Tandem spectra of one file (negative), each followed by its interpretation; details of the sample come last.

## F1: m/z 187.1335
141.128[100] [C9H17O- loss of CH2O2] 187.134[97] [C10H19O3- precursor] 121.955[8] 125.097[6] [C8H13O- loss of C2H6O2] 144.045[6] 106.048[6]
Call: The ion is C10H19O3-.

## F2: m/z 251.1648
251.165[100] [C15H23O3- precursor] 205.159[16] [C14H21O- loss of CH2O2] 203.144[10] [C14H19O- loss of CH4O2] 60.993[3] [CHO3- loss of C14H22] 207.175[3] [C14H23O- loss of CO2] 149.097[2] [C10H13O- loss of C5H10O2] 233.154[2] [C15H21O2- loss of H2O] 163.112[2] [C11H15O- loss of C4H8O2] 137.097[1] [C9H13O- loss of C6H10O2]
Call: The ion is C15H23O3-.

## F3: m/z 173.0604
173.061[100] [C11H9O2- precursor] 131.050[7] [C9H7O- loss of C2H2O] 145.066[7] [C10H9O- loss of CO] 154.947[5] 93.035[4] [C6H5O- loss of C5H4O]
Call: C11H9O2-; most likely C11H10O2 as [M-H]-. No structure assigned.
